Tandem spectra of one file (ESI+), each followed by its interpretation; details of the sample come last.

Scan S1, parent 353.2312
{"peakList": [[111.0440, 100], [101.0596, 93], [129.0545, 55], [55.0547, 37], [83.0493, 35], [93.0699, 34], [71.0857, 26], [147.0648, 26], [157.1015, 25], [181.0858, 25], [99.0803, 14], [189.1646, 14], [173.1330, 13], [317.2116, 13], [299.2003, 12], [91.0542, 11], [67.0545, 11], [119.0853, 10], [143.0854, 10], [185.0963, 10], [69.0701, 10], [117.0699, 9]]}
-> The ion is C20H33O5+. Confidence 1.00. RT = 3.9 min.
Peak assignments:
- 317.2116 C20H29O3+ (2 H2O lost)
- 299.2003 C20H27O2+ (3 H2O lost)
- 189.1646 C14H21+ (C6H12O5 lost)
- 185.0963 C13H13O+ (C7H20O4 lost)
- 181.0858 C10H13O3+ (C10H20O2 lost)
- 173.1330 C13H17+ (C7H16O5 lost)
- 157.1015 C12H13+ (C8H20O5 lost)
- 147.0648 C6H11O4+
- 143.0854 C11H11+
- 129.0545 C6H9O3+
- 119.0853 C9H11+
- 117.0699 C9H9+
- 111.0440 C6H7O2+
- 101.0596 C5H9O2+
- 99.0803 C6H11O+
- 93.0699 C7H9+
- 91.0542 C7H7+
- 83.0493 C5H7O+
- 71.0857 C5H11+
- 69.0701 C5H9+
- 67.0545 C5H7+
- 55.0547 C4H7+

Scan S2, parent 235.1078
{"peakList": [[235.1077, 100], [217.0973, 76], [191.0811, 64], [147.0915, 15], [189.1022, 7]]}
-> Ion C12H15N2O3+, likely [M+H]+ of C12H14N2O3; structure open. Confidence 0.96. RT = 2.9 min.
Chance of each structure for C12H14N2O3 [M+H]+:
- 4-(2-hydroxyethyl)-6,7-dimethyl-1H-quinoxaline-2,3-dione, Cc1cc2[nH]c(=O)c(=O)n(CCO)c2cc1C, p=0.12
- none of these, p=0.88
Peak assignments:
- 235.1077 C12H15N2O3+ precursor
- 217.0973 C12H13N2O2+ (H2O lost)
- 191.0811 C10H11N2O2+ (C2H4O lost)
- 189.1022 C11H13N2O+ (CH2O2 lost)
- 147.0915 C9H11N2+ (C3H4O3 lost)

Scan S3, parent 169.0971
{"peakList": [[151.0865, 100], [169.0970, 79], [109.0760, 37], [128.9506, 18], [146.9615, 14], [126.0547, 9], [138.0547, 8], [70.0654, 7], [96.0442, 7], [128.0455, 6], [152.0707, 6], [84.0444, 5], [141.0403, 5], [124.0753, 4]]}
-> Ion formula probably C8H13N2O2+. Confidence 0.59. RT = 0.4 min.
Peak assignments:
- 169.0970 C8H13N2O2+ precursor
- 152.0707 C8H10NO2+ (NH3 lost)
- 151.0865 C8H11N2O+ (H2O lost)
- 138.0547 C7H8NO2+ (CH5N lost)
- 126.0547 C6H8NO2+ (C2H5N lost)
- 124.0753 C7H10NO+ (CH3NO lost)
- 109.0760 C6H9N2+ (C2H4O2 lost)
- 96.0442 C5H6NO+ (C3H7NO lost)
- 84.0444 C4H6NO+ (C4H7NO lost)
- 70.0654 C4H8N+ (C4H5NO2 lost)

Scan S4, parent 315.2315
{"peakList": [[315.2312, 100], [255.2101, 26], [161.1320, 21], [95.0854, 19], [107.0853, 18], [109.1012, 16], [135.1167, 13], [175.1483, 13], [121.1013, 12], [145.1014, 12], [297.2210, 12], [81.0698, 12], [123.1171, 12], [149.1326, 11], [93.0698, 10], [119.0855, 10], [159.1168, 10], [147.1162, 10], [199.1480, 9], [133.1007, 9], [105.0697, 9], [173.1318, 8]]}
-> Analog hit: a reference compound | CC(C=O)=CCCC(C)C1CCC(C)C12CC=C(C)C(O)C2 | [M+H-H2O]+ | delta +27.9949 | +CO. Ion formula C21H31O2+. Treat the relationship as a lead only. RT = 4.3 min.
Peak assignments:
- 315.2312 C21H31O2+ precursor
- 297.2210 C21H29O+ (H2O lost)
- 199.1480 C15H19+ (C6H12O2 lost)
- 175.1483 C13H19+ (C8H12O2 lost)
- 173.1318 C13H17+ (C8H14O2 lost)
- 161.1320 C12H17+ (C9H14O2 lost)
- 159.1168 C12H15+ (C9H16O2 lost)
- 149.1326 C11H17+ (C10H14O2 lost)
- 147.1162 C11H15+ (C10H16O2 lost)
- 145.1014 C11H13+ (C10H18O2 lost)
- 135.1167 C10H15+ (C11H16O2 lost)
- 133.1007 C10H13+ (C11H18O2 lost)
- 123.1171 C9H15+ (C12H16O2 lost)
- 121.1013 C9H13+ (C12H18O2 lost)
- 119.0855 C9H11+ (C12H20O2 lost)
- 109.1012 C8H13+
- 107.0853 C8H11+
- 105.0697 C8H9+
- 95.0854 C7H11+
- 93.0698 C7H9+
- 81.0698 C6H9+

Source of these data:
Organism: Rattus
Instrument: Q Exactive
Preparation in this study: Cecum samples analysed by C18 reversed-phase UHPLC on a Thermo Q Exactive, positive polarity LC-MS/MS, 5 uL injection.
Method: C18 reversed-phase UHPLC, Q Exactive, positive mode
Material: cecum
Data set: SEED - Rat Cecum
